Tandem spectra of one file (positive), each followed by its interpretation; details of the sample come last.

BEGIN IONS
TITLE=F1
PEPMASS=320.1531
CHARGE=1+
57.0345 2 C3H5O+
58.9957 3 C2H3S+
67.0548 4 C5H7+
76.0220 11 C2H6NS+
79.0548 7 C6H7+
81.0704 2 C6H9+
83.0497 6 C5H7O+
85.0653 5 C5H9O+
86.9905 3 C3H3OS+
91.0547 2
93.0701 12 C7H9+
95.0859 4 C7H11+
97.0656 4 C6H9O+
99.0444 2 C5H7O2+
105.0008 9 C3H5O2S+
107.0858 16 C8H11+
111.0809 2 C7H11O+
121.1017 4
122.0272 100 C3H8NO2S+
132.0117 3
133.1015 2
135.1170 40 C10H15+
145.1014 4
153.1276 27 C10H17O+
163.1121 8 C11H15O+
166.9479 2
181.1224 36 C11H17O2+
195.0841 2
199.1337 5
213.0948 21
231.1057 33
256.1373 2 C13H22NO2S+ (CH2O2 + H2O lost)
274.1465 3 C13H24NO3S+ (CH2O2 lost)
284.1335 2
302.1436 3
320.1533 11 precursor
END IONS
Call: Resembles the [M+H]+ spectrum of 3-hydroxydecanoyl cysteine (CCCCCCCC(O)CC(=O)NC(CS)C(=O)O, m/z 292.1577); the precursor differs by +CO. So [M+H]+ of C14H25NO5S. The link is tentative. Elutes at 355 s.

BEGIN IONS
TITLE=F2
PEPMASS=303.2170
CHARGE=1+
67.0547 6 C5H7+
69.0702 2 C5H9+
79.0548 8 C6H7+
81.0702 6 C6H9+
83.0857 4
91.0544 5 C7H7+
93.0700 14 C7H9+
95.0856 5 C7H11+
97.0650 3
97.1011 2
105.0700 3 C8H9+
107.0857 8 C8H11+
109.1016 3 C8H13+
111.0805 2 C7H11O+
117.0700 2 C9H9+
119.0859 5 C9H11+
121.1014 31 C9H13+
123.0806 3 C8H11O+
131.0855 6 C10H11+
133.1015 10 C10H13+
135.0806 4
135.1169 13 C10H15+
137.0963 10
145.1012 2 C11H13+
147.1169 5 C11H15+
149.0965 4
151.1119 8 C10H15O+
153.0911 10 C9H13O2+
167.1075 2
171.1174 2 C13H15+
203.1798 3
213.1638 11 C16H21+ (H10O5 lost)
221.1909 2 C15H25O+ (CH6O4 lost)
231.1744 10 C16H23O+ (H8O4 lost)
249.1853 100 C16H25O2+ (3 H2O lost)
267.1957 9 C16H27O3+ (2 H2O lost)
END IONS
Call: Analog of 13,14-dihydro Prostaglandin E1 (CCCCCC(O)CCC1C(O)CC(=O)C1CCCCCCC(=O)O); mass difference -54.0470, -C4H6. Ion C16H31O5+, neutral C16H30O5. The scaffold is a hypothesis. Elutes at 557 s.

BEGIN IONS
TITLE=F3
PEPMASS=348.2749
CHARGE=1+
57.0704 5 C4H9+
67.0548 17 C5H7+
69.0701 10 C5H9+
79.0549 7 C6H7+
81.0702 23 C6H9+
83.0858 15 C6H11+
93.0700 6 C7H9+
95.0857 32 C7H11+
97.1014 11 C7H13+
107.0854 9 C8H11+
109.1012 16 C8H13+
121.1014 30 C9H13+
133.1011 10 C10H13+
135.1168 31 C10H15+
147.1167 12 C11H15+
155.1070 8 C9H15O2+
173.1181 7 C9H17O3+
217.1956 12 C16H25+
235.2056 15 C16H27O+
253.2166 9 C16H29O2+ (C2H9NO3 lost)
277.2170 9 C18H29O2+ (H9NO3 lost)
295.2273 100 C18H31O3+ (2 H2O + NH3 lost)
END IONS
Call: C18H38NO5+; most likely C18H34O5 as [M+NH4]+. No structure assigned. Confidence 0.97. Elutes at 666 s.

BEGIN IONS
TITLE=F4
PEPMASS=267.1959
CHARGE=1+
55.0548 9 C4H7+
67.0547 20 C5H7+
69.0703 6 C5H9+
79.0545 24 C6H7+
81.0701 24 C6H9+
83.0858 20 C6H11+
91.0543 23 C7H7+
93.0700 31 C7H9+
95.0856 21 C7H11+
97.1013 6 C7H13+
99.0807 6 C6H11O+
105.0700 9 C8H9+
107.0857 23 C8H11+
109.1013 9 C8H13+
111.0806 5 C7H11O+
119.0857 23 C9H11+
121.1013 72 C9H13+
123.0806 11 C8H11O+
125.0961 6 C8H13O+
131.0856 16 C10H11+
133.1013 33 C10H13+
135.0807 9 C9H11O+
135.1169 28 C10H15+
137.0963 45 C9H13O+
139.0754 5 C8H11O2+
145.1015 5 C11H13+
147.1170 16 C11H15+
149.0964 13 C10H13O+
151.1119 30 C10H15O+
153.0912 20 C9H13O2+
171.1166 5 C13H15+ (C3H12O3 lost)
203.1796 7 C15H23+ (CH2O2 + H2O lost)
213.1640 21 C16H21+ (3 H2O lost)
231.1746 22 C16H23O+ (2 H2O lost)
249.1852 100 C16H25O2+ (H2O lost)
267.1957 19 precursor
END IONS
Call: Composition C16H27O3+; not identified further. Confidence 1.00. Elutes at 557 s.

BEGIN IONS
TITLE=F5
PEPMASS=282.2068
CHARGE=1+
55.0285 3
74.9603 4
80.0499 10 C5H6N+
117.1180 4
136.1122 16 C9H14N+
178.1596 11 C12H20N+
182.1178 25 C10H16NO2+
224.1647 100 C13H22NO2+ (C3H6O lost)
282.2068 44 precursor
END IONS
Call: Level 4: C16H27NO3 | [M+H]+. Elutes at 379 s.

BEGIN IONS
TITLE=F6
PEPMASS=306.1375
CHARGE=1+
76.0219 10 C2H6NS+
79.0542 9 C6H7+
86.0967 10 C5H12N+
93.0700 10 C7H9+
105.0007 9 C3H5O2S+
107.0858 7 C8H11+
121.1015 39 C9H13+
122.0272 100 C3H8NO2S+
132.0114 23 C4H6NO2S+
137.0419 9 C8H9S+
148.0426 10 C5H10NO2S+
149.0961 11 C10H13O+
167.1069 9 C10H15O2+
169.0017 8
182.0395 8
182.9859 7
265.1158 12
288.1258 49
291.7483 8
END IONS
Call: C13H24NO5S+; most likely C13H23NO5S as [M+H]+. No structure assigned. Class: Carboxylic acids and derivatives. Confidence 0.92. Elutes at 304 s.
Structure candidates for C13H23NO5S [M+H]+, most likely first: NC(CSC(CC=O)CCCCCCC(=O)O)C(=O)O (in silico), p=0.10; O=C(O)CCCCCCCCC(=O)NC(CS)C(=O)O (in silico), p=0.03; other, p=0.87

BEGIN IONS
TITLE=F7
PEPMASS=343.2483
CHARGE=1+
55.0548 3
67.0546 11 C5H7+
69.0703 23 C5H9+
71.0496 2
71.0859 19 C5H11+
79.0545 4
81.0700 4 C6H9+
83.0494 5 C5H7O+
83.0858 3
91.0543 3
93.0700 7 C7H9+
95.0494 2
95.0856 5 C7H11+
97.0650 3
99.0806 11 C6H11O+
107.0858 1
109.1013 19 C8H13+
111.0805 2
111.1170 2
119.0855 4
121.1014 2
133.1013 2
137.0963 5 C9H13O+
139.1118 30 C9H15O+
149.1329 1
151.1118 8 C10H15O+
155.1068 17 C9H15O2+
159.1169 2
165.1277 9 C11H17O+
171.1382 100 C10H19O2+
173.1175 8 C9H17O3+
177.1275 3
193.1225 1
211.1334 1
275.2005 3
293.2118 12 C18H29O3+ (CH6O2 lost)
END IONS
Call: Composition C19H35O5+; not identified further. Confidence 0.94. Elutes at 657 s.

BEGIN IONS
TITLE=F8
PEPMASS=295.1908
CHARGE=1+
55.0548 6 C4H7+
67.0546 12 C5H7+
69.0703 5 C5H9+
71.0859 6
79.0544 9 C6H7+
81.0701 25 C6H9+
83.0858 5 C6H11+
91.0544 6 C7H7+
93.0702 11 C7H9+
95.0856 8 C7H11+
97.1011 9 C7H13+
107.0857 10 C8H11+
109.0649 6 C7H9O+
109.1012 7 C8H13+
111.0442 17 C6H7O2+
119.0856 6 C9H11+
121.1012 10 C9H13+
125.0964 8 C8H13O+
133.1011 7 C10H13+
135.1167 11 C10H15+
137.0599 100 C8H9O2+
147.1169 11 C11H15+
149.0958 6 C10H13O+
149.1327 6 C11H17+
151.1118 5 C10H15O+
161.0962 7 C11H13O+
161.1329 6 C12H17+
163.1118 5 C11H15O+
175.1123 5 C12H15O+
203.1801 11
213.1639 6
231.1748 12 C16H23O+ (CH2O2 + H2O lost)
249.1846 8 C16H25O2+ (CH2O2 lost)
277.1804 55 C17H25O3+ (H2O lost)
277.2160 13
295.1935 7 precursor
END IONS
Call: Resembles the [M+H-2H2O]+ spectrum of FA 18:2;O3 (m/z 293.2111); the precursor differs by +O -CH2. That gives C17H27O4+. The formula is firmer than the structure. Elutes at 634 s.

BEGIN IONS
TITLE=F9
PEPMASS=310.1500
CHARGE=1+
55.9629 1
59.0496 17 C3H7O+
62.8891 1
68.0214 1
70.0655 4
85.9189 1
89.0597 5 C4H9O2+
103.0752 2
116.0708 2
131.0704 65 C6H11O3+
203.0916 100 C9H15O5+
END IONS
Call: C12H24NO8+; most likely C12H20O8 as [M+NH4]+. No structure assigned. Confidence 0.97. Elutes at 367 s.

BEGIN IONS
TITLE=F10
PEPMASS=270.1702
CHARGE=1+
129.0703 1
130.0500 11 C5H8NO3+
166.1239 1
168.1026 2
170.0812 2
210.1740 1
212.1284 100 C11H18NO3+ (C3H6O lost)
270.1704 11 precursor
END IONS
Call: Composition C14H24NO4+; not identified further. Confidence 0.97. Elutes at 324 s.

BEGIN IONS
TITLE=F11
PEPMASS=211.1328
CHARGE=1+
55.0548 20 C4H7+
67.0546 16 C5H7+
69.0339 7 C4H5O+
69.0703 10 C5H9+
79.0546 20 C6H7+
81.0338 100 C5H5O+
81.0701 22 C6H9+
83.0494 23 C5H7O+
83.0858 62 C6H11+
86.0967 8
91.0544 27 C7H7+
93.0699 14 C7H9+
95.0492 37 C6H7O+
95.0857 7 C7H11+
97.0284 5
97.0649 6 C6H9O+
97.1015 4 C7H13+
105.0700 24 C8H9+
107.0493 6
107.0856 10 C8H11+
109.0649 6 C7H9O+
109.1015 5 C8H13+
111.0436 4
111.0805 13 C7H11O+
119.0858 20 C9H11+ (C3H8O3 lost)
121.1010 4 C9H13+ (C3H6O3 lost)
129.0700 22 C10H9+ (C2H10O3 lost)
131.0852 13 C10H11+ (C2H8O3 lost)
133.1009 13 C10H13+ (C2H6O3 lost)
147.0806 7 C10H11O+ (C2H8O2 lost)
147.1169 24 C11H15+ (CH2O2 + H2O lost)
149.0967 6 C10H13O+ (C2H6O2 lost)
151.1118 6
157.1015 27 C12H13+ (3 H2O lost)
175.1120 22
193.1228 32
END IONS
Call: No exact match. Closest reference: Dodecanedioic acid, O=C(O)CCCCCCCCCCC(=O)O ([M+H-H2O]+ 213.1485), shifted by -2.0157 (-H2). That gives C12H19O3+. The scaffold is a hypothesis. Elutes at 656 s.

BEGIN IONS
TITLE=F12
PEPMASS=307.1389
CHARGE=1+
63.0445 5 C2H7O2+
73.0652 38 C4H9O+
89.0599 15 C4H9O2+
91.0389 7 C3H7O3+
121.0650 8 C8H9O+
145.0502 6 C6H9O4+
145.0860 61 C7H13O3+
217.1075 100 C10H17O5+ (C3H6O3 lost)
END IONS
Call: Composition C13H23O8+; not identified further. Confidence 0.95. Elutes at 408 s.

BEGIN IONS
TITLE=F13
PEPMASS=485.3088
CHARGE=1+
69.0704 7 C5H9+
70.0655 30 C4H8N+
72.0812 7 C4H10N+
84.0811 18 C5H10N+
85.0286 15 C4H5O2+
86.0966 100 C5H12N+
108.0327 6
129.1022 28 C6H13N2O+
130.0866 8 C6H12NO2+
131.1183 23 C6H15N2O+
226.1550 13 C11H20N3O2+
244.1658 23 C11H22N3O3+
427.1799 7
END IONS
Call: C22H41N6O6+; most likely C22H40N6O6 as [M+H]+. No structure assigned. Class: Polypeptides. Confidence 0.95. Elutes at 65 s.
Structure candidates for C22H40N6O6 [M+H]+, most likely first: CCC(C)C(N)C(=O)NC(CCC(N)=O)C(=O)N1CCCC1C(=O)NC(CCCCN)C(=O)O (in silico), p=0.17; CC(C)CC(N)C(=O)NC(CCC(N)=O)C(=O)N1CCCC1C(=O)NC(CCCCN)C(=O)O (in silico), p=0.03; other, p=0.80

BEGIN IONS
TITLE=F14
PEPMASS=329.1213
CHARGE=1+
55.0548 6 C4H7+
73.0651 66 C4H9O+
86.0964 9
145.0862 100 C7H13O3+
185.0422 50 C6H10NaO5+
199.2541 8
217.1085 10
240.0566 7
257.0647 13
329.1213 40 precursor
END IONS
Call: C13H22NaO8+; most likely C13H22O8 as [M+Na]+. No structure assigned. Confidence 0.91. Elutes at 407 s.

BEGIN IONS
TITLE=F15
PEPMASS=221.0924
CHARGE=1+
61.8930 1
65.0839 1
68.9302 1
70.0657 2
81.0703 2
86.0967 1
90.0554 2
94.0655 1
102.0914 4
107.0493 4
130.0652 26 C9H8N+ (C2H5NO3 lost)
132.0444 6 C8H6NO+ (C3H7NO2 lost)
136.0755 2
147.0503 1
157.0761 9 C10H9N2+ (CH2O2 + H2O lost)
158.0602 36 C10H8NO+ (CH5NO2 lost)
163.0282 1
175.0867 100 C10H11N2O+ (CH2O2 lost)
204.0654 3
221.0926 23 precursor
END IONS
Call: C11H13N2O3+; most likely C11H12N2O3 as [M+H]+. No structure assigned. Class: Indoles and derivatives. Confidence 0.96. Elutes at 112 s.
Structure candidates for C11H12N2O3 [M+H]+, most likely first: Oxindolylalanine, NC(CC1C(=O)Nc2ccccc21)C(=O)O, p=0.59; O=C(O)C1CC2c3ccccc3NOC2N1, p=0.04; 2-(3-amino-2-oxo-3,4-dihydro-1H-quinolin-4-yl)acetic acid, NC1C(=O)Nc2ccccc2C1CC(=O)O, p=0.04; O=C(O)C1CC2(O)c3ccccc3NC2N1, p=0.03; other, p=0.30

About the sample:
Organism: Bacteroides thetaiotaomicron
Acquired on: Q Exactive
Time: 72 h
Strain: VPI-5482
Extract: C18 SPE, methanol-water (1:1)
Treatment: Pickles extract
Method: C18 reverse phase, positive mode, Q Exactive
Medium: PSB
Project: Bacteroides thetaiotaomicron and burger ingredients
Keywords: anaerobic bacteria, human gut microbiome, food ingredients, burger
